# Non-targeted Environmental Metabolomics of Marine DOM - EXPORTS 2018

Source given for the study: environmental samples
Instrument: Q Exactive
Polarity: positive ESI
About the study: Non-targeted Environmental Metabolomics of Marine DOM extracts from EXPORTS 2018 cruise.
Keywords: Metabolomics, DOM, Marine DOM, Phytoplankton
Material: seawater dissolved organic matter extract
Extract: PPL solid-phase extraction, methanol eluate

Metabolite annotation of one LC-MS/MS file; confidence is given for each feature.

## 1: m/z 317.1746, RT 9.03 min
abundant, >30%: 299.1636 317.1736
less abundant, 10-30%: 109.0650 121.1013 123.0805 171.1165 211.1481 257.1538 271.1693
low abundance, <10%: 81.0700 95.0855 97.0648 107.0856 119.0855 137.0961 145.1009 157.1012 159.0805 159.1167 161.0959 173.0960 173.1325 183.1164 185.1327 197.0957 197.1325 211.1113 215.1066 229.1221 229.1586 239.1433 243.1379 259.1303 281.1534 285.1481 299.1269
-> Likely formula C19H24O4 ([M+H]+, ion C19H25O4+).
Fragment ions: 81.0700 = C6H9+ | 95.0855 = C7H11+ | 97.0648 = C6H9O+ | 107.0856 = C8H11+ | 109.0650 = C7H9O+ | 119.0855 = C9H11+ | 121.1013 = C9H13+ | 137.0961 = C9H13O+ | 145.1009 = C11H13+ | 157.1012 = C12H13+ | 159.0805 = C11H11O+ | 159.1167 = C12H15+ | 161.0959 = C11H13O+ | 171.1165 = C13H15+ | 173.0960 = C12H13O+ | 173.1325 = C13H17+ | 183.1164 = C14H15+ | 185.1327 = C14H17+ | 197.0957 = C14H13O+ | 197.1325 = C15H17+ | 211.1113 = C15H15O+ | 211.1481 = C16H19+ | 215.1066 = C14H15O2+ | 229.1221 = C15H17O2+ loss of C4H8O2 | 229.1586 = C16H21O+ loss of C3H4O3 | 239.1433 = C17H19O+ loss of C2H6O3 | 243.1379 = C16H19O2+ loss of C3H6O2 | 257.1538 = C17H21O2+ loss of C2H4O2 | 271.1693 = C18H23O2+ loss of CH2O2 | 281.1534 = C19H21O2+ loss of 2 H2O | 285.1481 = C18H21O3+ loss of CH4O | 299.1636 = C19H23O3+ loss of H2O | 317.1736 = C19H25O4+ precursor

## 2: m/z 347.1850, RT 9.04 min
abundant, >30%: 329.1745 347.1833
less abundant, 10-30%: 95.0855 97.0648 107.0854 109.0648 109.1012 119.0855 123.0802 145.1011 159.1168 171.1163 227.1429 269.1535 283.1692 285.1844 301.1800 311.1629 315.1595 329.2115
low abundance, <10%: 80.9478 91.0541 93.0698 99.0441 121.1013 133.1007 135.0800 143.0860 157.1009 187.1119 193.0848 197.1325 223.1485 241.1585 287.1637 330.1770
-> Composition C20H27O5+; not identified further.
Fragment ions: 91.0541 = C7H7+ | 93.0698 = C7H9+ | 95.0855 = C7H11+ | 97.0648 = C6H9O+ | 99.0441 = C5H7O2+ | 107.0854 = C8H11+ | 109.0648 = C7H9O+ | 109.1012 = C8H13+ | 119.0855 = C9H11+ | 121.1013 = C9H13+ | 133.1007 = C10H13+ | 135.0800 = C9H11O+ | 143.0860 = C11H11+ | 145.1011 = C11H13+ | 157.1009 = C12H13+ | 159.1168 = C12H15+ | 171.1163 = C13H15+ | 187.1119 = C13H15O+ | 197.1325 = C15H17+ | 223.1485 = C17H19+ | 227.1429 = C16H19O+ | 241.1585 = C17H21O+ | 269.1535 = C18H21O2+ loss of C2H6O3 | 283.1692 = C19H23O2+ loss of CH2O2 + H2O | 285.1844 = C19H25O2+ loss of CH2O3 | 287.1637 = C18H23O3+ loss of C2H4O2 | 301.1800 = C19H25O3+ loss of CH2O2 | 315.1595 = C19H23O4+ loss of CH4O | 329.1745 = C20H25O4+ loss of H2O | 347.1833 = C20H27O5+ precursor

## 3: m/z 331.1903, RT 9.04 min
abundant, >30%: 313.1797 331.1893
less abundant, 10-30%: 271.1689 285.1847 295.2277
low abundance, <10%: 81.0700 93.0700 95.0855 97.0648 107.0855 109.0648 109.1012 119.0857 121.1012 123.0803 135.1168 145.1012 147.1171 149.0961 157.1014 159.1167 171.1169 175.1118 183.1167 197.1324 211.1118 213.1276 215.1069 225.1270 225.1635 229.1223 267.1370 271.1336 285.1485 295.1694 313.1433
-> Composition C20H27O4+; not identified further.
Fragment ions: 81.0700 = C6H9+ | 93.0700 = C7H9+ | 95.0855 = C7H11+ | 97.0648 = C6H9O+ | 107.0855 = C8H11+ | 109.0648 = C7H9O+ | 109.1012 = C8H13+ | 119.0857 = C9H11+ | 121.1012 = C9H13+ | 135.1168 = C10H15+ | 145.1012 = C11H13+ | 147.1171 = C11H15+ | 149.0961 = C10H13O+ | 157.1014 = C12H13+ | 159.1167 = C12H15+ | 171.1169 = C13H15+ | 175.1118 = C12H15O+ | 183.1167 = C14H15+ | 197.1324 = C15H17+ | 211.1118 = C15H15O+ | 213.1276 = C15H17O+ | 215.1069 = C14H15O2+ | 225.1270 = C16H17O+ | 225.1635 = C17H21+ | 229.1223 = C15H17O2+ | 267.1370 = C18H19O2+ loss of C2H8O2 | 271.1336 = C17H19O3+ loss of C3H8O | 271.1689 = C18H23O2+ loss of C2H4O2 | 285.1485 = C18H21O3+ loss of C2H6O | 285.1847 = C19H25O2+ loss of CH2O2 | 295.1694 = C20H23O2+ loss of 2 H2O | 313.1797 = C20H25O3+ loss of H2O | 331.1893 = C20H27O4+ precursor

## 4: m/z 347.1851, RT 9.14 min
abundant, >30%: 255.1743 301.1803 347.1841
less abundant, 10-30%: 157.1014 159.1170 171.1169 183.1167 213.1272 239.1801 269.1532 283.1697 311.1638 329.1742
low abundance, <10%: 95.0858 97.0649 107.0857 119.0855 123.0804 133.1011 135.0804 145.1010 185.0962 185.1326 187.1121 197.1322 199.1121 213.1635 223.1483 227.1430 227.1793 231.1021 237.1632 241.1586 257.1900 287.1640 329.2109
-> Composition C20H27O5+; not identified further.
Fragment ions: 95.0858 = C7H11+ | 97.0649 = C6H9O+ | 107.0857 = C8H11+ | 119.0855 = C9H11+ | 133.1011 = C10H13+ | 135.0804 = C9H11O+ | 145.1010 = C11H13+ | 157.1014 = C12H13+ | 159.1170 = C12H15+ | 171.1169 = C13H15+ | 183.1167 = C14H15+ | 185.0962 = C13H13O+ | 185.1326 = C14H17+ | 187.1121 = C13H15O+ | 197.1322 = C15H17+ | 199.1121 = C14H15O+ | 213.1272 = C15H17O+ | 213.1635 = C16H21+ | 223.1483 = C17H19+ | 227.1430 = C16H19O+ | 227.1793 = C17H23+ | 231.1021 = C14H15O3+ | 237.1632 = C18H21+ | 239.1801 = C18H23+ | 241.1586 = C17H21O+ | 255.1743 = C18H23O+ loss of C2H4O4 | 257.1900 = C18H25O+ loss of C2H2O4 | 269.1532 = C18H21O2+ loss of C2H6O3 | 283.1697 = C19H23O2+ loss of CH2O2 + H2O | 287.1640 = C18H23O3+ loss of C2H4O2 | 301.1803 = C19H25O3+ loss of CH2O2 | 311.1638 = C20H23O3+ loss of 2 H2O | 329.1742 = C20H25O4+ loss of H2O | 347.1841 = C20H27O5+ precursor

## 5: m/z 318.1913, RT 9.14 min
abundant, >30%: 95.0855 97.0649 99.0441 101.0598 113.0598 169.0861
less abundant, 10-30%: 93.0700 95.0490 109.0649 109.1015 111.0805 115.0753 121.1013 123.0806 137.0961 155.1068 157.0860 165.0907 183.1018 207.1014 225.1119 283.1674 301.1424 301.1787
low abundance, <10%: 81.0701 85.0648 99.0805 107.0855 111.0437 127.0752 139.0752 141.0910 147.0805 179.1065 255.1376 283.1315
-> Likely formula C15H24O6 ([M+NH4]+, ion C15H28NO6+).
Fragment ions: 81.0701 = C6H9+ | 85.0648 = C5H9O+ | 93.0700 = C7H9+ | 95.0490 = C6H7O+ | 95.0855 = C7H11+ | 97.0649 = C6H9O+ | 99.0441 = C5H7O2+ | 99.0805 = C6H11O+ | 101.0598 = C5H9O2+ | 107.0855 = C8H11+ | 109.0649 = C7H9O+ | 109.1015 = C8H13+ | 111.0437 = C6H7O2+ | 111.0805 = C7H11O+ | 113.0598 = C6H9O2+ | 115.0753 = C6H11O2+ | 121.1013 = C9H13+ | 127.0752 = C7H11O2+ | 137.0961 = C9H13O+ | 139.0752 = C8H11O2+ | 141.0910 = C8H13O2+ | 147.0805 = C10H11O+ | 155.1068 = C9H15O2+ | 157.0860 = C8H13O3+ | 165.0907 = C10H13O2+ | 169.0861 = C9H13O3+ | 183.1018 = C10H15O3+ | 207.1014 = C12H15O3+ | 225.1119 = C12H17O4+ loss of C3H11NO2

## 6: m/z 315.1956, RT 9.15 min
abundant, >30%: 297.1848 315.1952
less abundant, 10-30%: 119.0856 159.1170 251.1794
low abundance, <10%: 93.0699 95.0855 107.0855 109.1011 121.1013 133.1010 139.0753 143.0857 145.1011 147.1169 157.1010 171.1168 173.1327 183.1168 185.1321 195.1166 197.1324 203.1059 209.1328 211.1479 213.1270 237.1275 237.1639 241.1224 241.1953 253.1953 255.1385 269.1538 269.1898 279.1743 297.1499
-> Composition C20H27O3+; not identified further.
Fragment ions: 95.0855 = C7H11+ | 107.0855 = C8H11+ | 119.0856 = C9H11+ | 133.1010 = C10H13+ | 145.1011 = C11H13+ | 157.1010 = C12H13+ | 159.1170 = C12H15+ | 171.1168 = C13H15+ | 183.1168 = C14H15+ | 195.1166 = C15H15+ | 209.1328 = C16H17+ | 211.1479 = C16H19+ | 237.1639 = C18H21+ loss of C2H6O3 | 241.1953 = C18H25+ loss of C2H2O3 | 251.1794 = C19H23+ loss of CH2O2 + H2O | 253.1953 = C19H25+ loss of CH2O3 | 255.1385 = C17H19O2+ loss of C3H8O | 269.1538 = C18H21O2+ loss of C2H6O | 269.1898 = C19H25O+ loss of CH2O2 | 279.1743 = C20H23O+ loss of 2 H2O | 297.1848 = C20H25O2+ loss of H2O | 315.1952 = C20H27O3+ precursor

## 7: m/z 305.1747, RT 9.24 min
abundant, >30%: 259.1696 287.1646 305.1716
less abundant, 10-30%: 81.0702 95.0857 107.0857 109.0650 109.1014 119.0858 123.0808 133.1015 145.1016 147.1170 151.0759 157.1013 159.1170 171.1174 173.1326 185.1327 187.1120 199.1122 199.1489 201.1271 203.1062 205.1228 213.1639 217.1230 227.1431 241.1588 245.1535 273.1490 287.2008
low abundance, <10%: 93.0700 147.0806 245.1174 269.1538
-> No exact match. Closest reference: parthenolide, C=C1C(=O)OC2C1CCC(C)=CCCC1(C)OC21 ([M+H]+ 249.1485), shifted by +56.0262 (+C3H4O). That gives C18H24O4 ([M+H]+). The formula is firmer than the structure.
Fragment ions: 81.0702 = C6H9+ | 93.0700 = C7H9+ | 95.0857 = C7H11+ | 107.0857 = C8H11+ | 109.0650 = C7H9O+ | 109.1014 = C8H13+ | 119.0858 = C9H11+ | 133.1015 = C10H13+ | 145.1016 = C11H13+ | 147.0806 = C10H11O+ | 147.1170 = C11H15+ | 151.0759 = C9H11O2+ | 157.1013 = C12H13+ | 159.1170 = C12H15+ | 171.1174 = C13H15+ | 185.1327 = C14H17+ | 187.1120 = C13H15O+ | 199.1122 = C14H15O+ | 201.1271 = C14H17O+ | 203.1062 = C13H15O2+ | 217.1230 = C14H17O2+ loss of C4H8O2 | 227.1431 = C16H19O+ loss of C2H6O3 | 241.1588 = C17H21O+ loss of CH2O2 + H2O | 245.1174 = C15H17O3+ loss of C3H8O | 245.1535 = C16H21O2+ loss of C2H4O2 | 259.1696 = C17H23O2+ loss of CH2O2 | 269.1538 = C18H21O2+ loss of 2 H2O | 287.1646 = C18H23O3+ loss of H2O | 305.1716 = C18H25O4+ precursor

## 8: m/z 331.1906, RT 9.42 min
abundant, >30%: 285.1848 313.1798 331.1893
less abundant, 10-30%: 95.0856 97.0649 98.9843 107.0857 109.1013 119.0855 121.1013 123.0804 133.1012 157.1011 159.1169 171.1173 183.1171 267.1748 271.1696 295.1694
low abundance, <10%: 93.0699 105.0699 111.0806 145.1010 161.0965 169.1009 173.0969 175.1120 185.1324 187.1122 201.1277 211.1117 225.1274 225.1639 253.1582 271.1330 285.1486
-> Composition C20H27O4+; not identified further.
Fragment ions: 93.0699 = C7H9+ | 95.0856 = C7H11+ | 97.0649 = C6H9O+ | 105.0699 = C8H9+ | 107.0857 = C8H11+ | 109.1013 = C8H13+ | 111.0806 = C7H11O+ | 119.0855 = C9H11+ | 121.1013 = C9H13+ | 133.1012 = C10H13+ | 145.1010 = C11H13+ | 157.1011 = C12H13+ | 159.1169 = C12H15+ | 161.0965 = C11H13O+ | 169.1009 = C13H13+ | 171.1173 = C13H15+ | 173.0969 = C12H13O+ | 175.1120 = C12H15O+ | 183.1171 = C14H15+ | 185.1324 = C14H17+ | 187.1122 = C13H15O+ | 201.1277 = C14H17O+ | 211.1117 = C15H15O+ | 225.1274 = C16H17O+ | 225.1639 = C17H21+ | 253.1582 = C18H21O+ loss of C2H6O3 | 267.1748 = C19H23O+ loss of CH2O2 + H2O | 271.1330 = C17H19O3+ loss of C3H8O | 271.1696 = C18H23O2+ loss of C2H4O2 | 285.1486 = C18H21O3+ loss of C2H6O | 285.1848 = C19H25O2+ loss of CH2O2 | 295.1694 = C20H23O2+ loss of 2 H2O | 313.1798 = C20H25O3+ loss of H2O | 331.1893 = C20H27O4+ precursor

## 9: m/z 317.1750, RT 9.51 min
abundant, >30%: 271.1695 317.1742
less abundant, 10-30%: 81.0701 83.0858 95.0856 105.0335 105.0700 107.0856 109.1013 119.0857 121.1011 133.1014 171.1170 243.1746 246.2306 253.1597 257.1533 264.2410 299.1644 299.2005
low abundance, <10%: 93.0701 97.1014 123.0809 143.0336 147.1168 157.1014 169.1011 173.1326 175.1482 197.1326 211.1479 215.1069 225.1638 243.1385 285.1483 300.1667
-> Composition C19H25O4+; not identified further.
Fragment ions: 81.0701 = C6H9+ | 83.0858 = C6H11+ | 93.0701 = C7H9+ | 95.0856 = C7H11+ | 97.1014 = C7H13+ | 105.0335 = C7H5O+ | 105.0700 = C8H9+ | 107.0856 = C8H11+ | 109.1013 = C8H13+ | 119.0857 = C9H11+ | 121.1011 = C9H13+ | 133.1014 = C10H13+ | 143.0336 = C6H7O4+ | 147.1168 = C11H15+ | 157.1014 = C12H13+ | 169.1011 = C13H13+ | 171.1170 = C13H15+ | 173.1326 = C13H17+ | 175.1482 = C13H19+ | 197.1326 = C15H17+ | 211.1479 = C16H19+ | 215.1069 = C14H15O2+ | 225.1638 = C17H21+ loss of C2H4O4 | 243.1385 = C16H19O2+ loss of C3H6O2 | 243.1746 = C17H23O+ loss of C2H2O3 | 253.1597 = C18H21O+ loss of CH2O2 + H2O | 257.1533 = C17H21O2+ loss of C2H4O2 | 271.1695 = C18H23O2+ loss of CH2O2 | 285.1483 = C18H21O3+ loss of CH4O | 299.1644 = C19H23O3+ loss of H2O | 317.1742 = C19H25O4+ precursor

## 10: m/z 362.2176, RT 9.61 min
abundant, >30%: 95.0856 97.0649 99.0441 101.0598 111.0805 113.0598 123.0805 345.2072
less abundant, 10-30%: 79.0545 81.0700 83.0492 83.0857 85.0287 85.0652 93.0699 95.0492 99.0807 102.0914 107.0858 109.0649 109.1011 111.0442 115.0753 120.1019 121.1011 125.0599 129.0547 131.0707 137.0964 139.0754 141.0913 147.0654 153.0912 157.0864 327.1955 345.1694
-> Composition C17H32NO7+; not identified further.
Fragment ions: 79.0545 = C6H7+ | 81.0700 = C6H9+ | 83.0492 = C5H7O+ | 83.0857 = C6H11+ | 85.0287 = C4H5O2+ | 85.0652 = C5H9O+ | 93.0699 = C7H9+ | 95.0492 = C6H7O+ | 95.0856 = C7H11+ | 97.0649 = C6H9O+ | 99.0441 = C5H7O2+ | 99.0807 = C6H11O+ | 101.0598 = C5H9O2+ | 107.0858 = C8H11+ | 109.0649 = C7H9O+ | 109.1011 = C8H13+ | 111.0442 = C6H7O2+ | 111.0805 = C7H11O+ | 113.0598 = C6H9O2+ | 115.0753 = C6H11O2+ | 121.1011 = C9H13+ | 125.0599 = C7H9O2+ | 129.0547 = C6H9O3+ | 131.0707 = C6H11O3+ | 137.0964 = C9H13O+ | 139.0754 = C8H11O2+ | 141.0913 = C8H13O2+ | 147.0654 = C6H11O4+ | 153.0912 = C9H13O2+ | 157.0864 = C8H13O3+

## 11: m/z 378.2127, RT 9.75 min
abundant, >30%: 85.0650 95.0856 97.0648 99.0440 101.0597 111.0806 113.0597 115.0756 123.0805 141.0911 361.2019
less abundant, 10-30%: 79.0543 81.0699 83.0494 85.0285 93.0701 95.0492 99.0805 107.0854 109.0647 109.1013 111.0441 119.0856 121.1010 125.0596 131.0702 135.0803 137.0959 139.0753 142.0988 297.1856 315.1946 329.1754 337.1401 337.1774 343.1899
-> Composition C17H32NO8+; not identified further.
Candidates for C17H28O8 [M+NH4]+, with the chance of each: C(OCC(COCC1CO1)(COCC1CO1)COCC1CO1)C1CO1 (0.25) | something else (0.75)
Fragment ions: 79.0543 = C6H7+ | 81.0699 = C6H9+ | 83.0494 = C5H7O+ | 85.0285 = C4H5O2+ | 85.0650 = C5H9O+ | 93.0701 = C7H9+ | 95.0492 = C6H7O+ | 95.0856 = C7H11+ | 97.0648 = C6H9O+ | 99.0440 = C5H7O2+ | 99.0805 = C6H11O+ | 101.0597 = C5H9O2+ | 107.0854 = C8H11+ | 109.0647 = C7H9O+ | 109.1013 = C8H13+ | 111.0441 = C6H7O2+ | 111.0806 = C7H11O+ | 113.0597 = C6H9O2+ | 115.0756 = C6H11O2+ | 119.0856 = C9H11+ | 121.1010 = C9H13+ | 125.0596 = C7H9O2+ | 131.0702 = C6H11O3+ | 135.0803 = C9H11O+ | 137.0959 = C9H13O+ | 139.0753 = C8H11O2+ | 141.0911 = C8H13O2+

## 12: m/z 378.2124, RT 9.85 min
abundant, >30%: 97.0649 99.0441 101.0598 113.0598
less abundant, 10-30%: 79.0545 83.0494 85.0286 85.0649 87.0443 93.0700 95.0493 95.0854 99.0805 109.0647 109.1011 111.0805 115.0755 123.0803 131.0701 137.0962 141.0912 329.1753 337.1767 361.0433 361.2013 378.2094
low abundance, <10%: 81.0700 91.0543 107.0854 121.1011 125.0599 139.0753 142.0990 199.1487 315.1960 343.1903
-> Composition C17H32NO8+; not identified further.
Candidates for C17H28O8 [M+NH4]+, with the chance of each: C(OCC(COCC1CO1)(COCC1CO1)COCC1CO1)C1CO1 (0.25) | something else (0.75)
Fragment ions: 79.0545 = C6H7+ | 81.0700 = C6H9+ | 83.0494 = C5H7O+ | 85.0286 = C4H5O2+ | 85.0649 = C5H9O+ | 87.0443 = C4H7O2+ | 91.0543 = C7H7+ | 93.0700 = C7H9+ | 95.0493 = C6H7O+ | 95.0854 = C7H11+ | 97.0649 = C6H9O+ | 99.0441 = C5H7O2+ | 99.0805 = C6H11O+ | 101.0598 = C5H9O2+ | 107.0854 = C8H11+ | 109.0647 = C7H9O+ | 109.1011 = C8H13+ | 111.0805 = C7H11O+ | 113.0598 = C6H9O2+ | 115.0755 = C6H11O2+ | 121.1011 = C9H13+ | 125.0599 = C7H9O2+ | 131.0701 = C6H11O3+ | 137.0962 = C9H13O+ | 139.0753 = C8H11O2+ | 141.0912 = C8H13O2+ | 199.1487 = C15H19+ | 378.2094 = C17H32NO8+ precursor

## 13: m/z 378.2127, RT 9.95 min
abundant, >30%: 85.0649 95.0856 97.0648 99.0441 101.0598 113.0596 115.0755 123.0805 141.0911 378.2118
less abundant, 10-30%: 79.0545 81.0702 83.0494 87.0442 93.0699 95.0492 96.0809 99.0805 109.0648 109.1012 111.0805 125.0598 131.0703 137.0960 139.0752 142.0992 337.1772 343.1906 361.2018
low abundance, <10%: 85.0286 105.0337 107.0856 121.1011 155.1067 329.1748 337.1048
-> Composition C17H32NO8+; not identified further.
Candidates for C17H28O8 [M+NH4]+, with the chance of each: C(OCC(COCC1CO1)(COCC1CO1)COCC1CO1)C1CO1 (0.25) | something else (0.75)
Fragment ions: 79.0545 = C6H7+ | 81.0702 = C6H9+ | 83.0494 = C5H7O+ | 85.0286 = C4H5O2+ | 85.0649 = C5H9O+ | 87.0442 = C4H7O2+ | 93.0699 = C7H9+ | 95.0492 = C6H7O+ | 95.0856 = C7H11+ | 97.0648 = C6H9O+ | 99.0441 = C5H7O2+ | 99.0805 = C6H11O+ | 101.0598 = C5H9O2+ | 105.0337 = C7H5O+ | 107.0856 = C8H11+ | 109.0648 = C7H9O+ | 109.1012 = C8H13+ | 111.0805 = C7H11O+ | 113.0596 = C6H9O2+ | 115.0755 = C6H11O2+ | 121.1011 = C9H13+ | 125.0598 = C7H9O2+ | 131.0703 = C6H11O3+ | 137.0960 = C9H13O+ | 139.0752 = C8H11O2+ | 141.0911 = C8H13O2+ | 155.1067 = C9H15O2+ | 378.2118 = C17H32NO8+ precursor

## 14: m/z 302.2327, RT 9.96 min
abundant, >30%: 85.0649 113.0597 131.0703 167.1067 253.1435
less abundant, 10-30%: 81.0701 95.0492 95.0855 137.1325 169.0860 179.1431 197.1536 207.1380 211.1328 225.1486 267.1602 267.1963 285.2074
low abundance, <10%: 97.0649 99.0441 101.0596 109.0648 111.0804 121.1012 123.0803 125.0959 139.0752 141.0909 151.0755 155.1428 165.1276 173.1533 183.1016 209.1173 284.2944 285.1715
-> Likely formula C16H28O4 ([M+NH4]+, ion C16H32NO4+).
Fragment ions: 81.0701 = C6H9+ | 85.0649 = C5H9O+ | 95.0492 = C6H7O+ | 95.0855 = C7H11+ | 97.0649 = C6H9O+ | 99.0441 = C5H7O2+ | 101.0596 = C5H9O2+ | 109.0648 = C7H9O+ | 111.0804 = C7H11O+ | 113.0597 = C6H9O2+ | 121.1012 = C9H13+ | 131.0703 = C6H11O3+ | 137.1325 = C10H17+ | 139.0752 = C8H11O2+ | 141.0909 = C8H13O2+ | 151.0755 = C9H11O2+ | 155.1428 = C10H19O+ | 165.1276 = C11H17O+ | 197.1536 = C12H21O2+ | 207.1380 = C13H19O2+ loss of C3H13NO2 | 225.1486 = C13H21O3+ loss of C3H11NO | 267.1963 = C16H27O3+ loss of H2O + NH3

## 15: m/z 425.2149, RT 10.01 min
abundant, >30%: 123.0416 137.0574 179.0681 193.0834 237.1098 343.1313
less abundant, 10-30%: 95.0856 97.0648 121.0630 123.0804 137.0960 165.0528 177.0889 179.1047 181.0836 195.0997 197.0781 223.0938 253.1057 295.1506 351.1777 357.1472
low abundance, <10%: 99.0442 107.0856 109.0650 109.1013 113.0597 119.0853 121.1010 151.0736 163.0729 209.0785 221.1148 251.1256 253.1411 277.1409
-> Likely formula C20H34O8 ([M+Na]+, ion C20H34NaO8+).
Fragment ions: 95.0856 = C7H11+ | 97.0648 = C6H9O+ | 99.0442 = C5H7O2+ | 107.0856 = C8H11+ | 109.0650 = C7H9O+ | 109.1013 = C8H13+ | 113.0597 = C6H9O2+ | 119.0853 = C9H11+ | 121.0630 = C6H10NaO+ | 121.1010 = C9H13+ | 123.0416 = C5H8NaO2+ | 137.0574 = C6H10NaO2+ | 137.0960 = C9H13O+ | 151.0736 = C7H12NaO2+ | 163.0729 = C8H12NaO2+ | 165.0528 = C7H10NaO3+ | 177.0889 = C9H14NaO2+ | 179.0681 = C8H12NaO3+ | 179.1047 = C9H16NaO2+ | 181.0836 = C8H14NaO3+ | 193.0834 = C9H14NaO3+ | 195.0997 = C9H16NaO3+ | 197.0781 = C8H14NaO4+ | 209.0785 = C9H14NaO4+ | 221.1148 = C11H18NaO3+ | 223.0938 = C10H16NaO4+ | 237.1098 = C11H18NaO4+ | 251.1256 = C12H20NaO4+ | 253.1057 = C11H18NaO5+ | 253.1411 = C12H22NaO4+ | 277.1409 = C14H22NaO4+ | 295.1506 = C14H24NaO5+ | 351.1777 = C17H28NaO6+ loss of C3H6O2

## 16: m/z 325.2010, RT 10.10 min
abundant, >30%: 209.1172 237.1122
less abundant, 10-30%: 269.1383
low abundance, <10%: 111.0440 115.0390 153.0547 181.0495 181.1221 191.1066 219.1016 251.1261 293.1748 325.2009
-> Ion formula probably C18H29O5+.
Fragment ions: 111.0440 = C6H7O2+ | 153.0547 = C8H9O3+ | 181.0495 = C9H9O4+ | 191.1066 = C12H15O2+ | 209.1172 = C12H17O3+ | 237.1122 = C13H17O4+ loss of C5H12O | 269.1383 = C14H21O5+ loss of C4H8 | 293.1748 = C17H25O4+ loss of CH4O | 325.2009 = C18H29O5+ precursor

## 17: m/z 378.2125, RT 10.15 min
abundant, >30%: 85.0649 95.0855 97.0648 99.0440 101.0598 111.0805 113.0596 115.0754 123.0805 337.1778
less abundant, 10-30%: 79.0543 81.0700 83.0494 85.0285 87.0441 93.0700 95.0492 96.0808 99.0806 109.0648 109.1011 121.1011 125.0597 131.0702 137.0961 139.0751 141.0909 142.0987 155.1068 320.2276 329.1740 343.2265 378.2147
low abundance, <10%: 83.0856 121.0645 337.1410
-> Composition C17H32NO8+; not identified further.
Candidates for C17H28O8 [M+NH4]+, with the chance of each: C(OCC(COCC1CO1)(COCC1CO1)COCC1CO1)C1CO1 (0.25) | something else (0.75)
Fragment ions: 79.0543 = C6H7+ | 81.0700 = C6H9+ | 83.0494 = C5H7O+ | 83.0856 = C6H11+ | 85.0285 = C4H5O2+ | 85.0649 = C5H9O+ | 87.0441 = C4H7O2+ | 93.0700 = C7H9+ | 95.0492 = C6H7O+ | 95.0855 = C7H11+ | 97.0648 = C6H9O+ | 99.0440 = C5H7O2+ | 99.0806 = C6H11O+ | 101.0598 = C5H9O2+ | 109.0648 = C7H9O+ | 109.1011 = C8H13+ | 111.0805 = C7H11O+ | 113.0596 = C6H9O2+ | 115.0754 = C6H11O2+ | 121.0645 = C8H9O+ | 121.1011 = C9H13+ | 125.0597 = C7H9O2+ | 131.0702 = C6H11O3+ | 137.0961 = C9H13O+ | 139.0751 = C8H11O2+ | 141.0909 = C8H13O2+ | 155.1068 = C9H15O2+ | 378.2147 = C17H32NO8+ precursor

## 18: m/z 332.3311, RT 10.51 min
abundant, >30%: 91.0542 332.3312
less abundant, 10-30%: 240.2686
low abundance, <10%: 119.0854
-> [M]+ of C23H42N: Benzyl-dimethyl-tetradecylammonium, CCCCCCCCCCCCCC[N+](C)(C)Cc1ccccc1, or an isomer much like it. Class: Benzene and substituted derivatives.
Candidates for C23H42N [M]+, with the chance of each: Benzyl-dimethyl-tetradecylammonium, CCCCCCCCCCCCCC[N+](C)(C)Cc1ccccc1 (0.99) | something else (0.01)
Fragment ions: 91.0542 = C7H7+ | 240.2686 = C16H34N+ loss of C7H8 | 332.3312 = C23H42N+ precursor
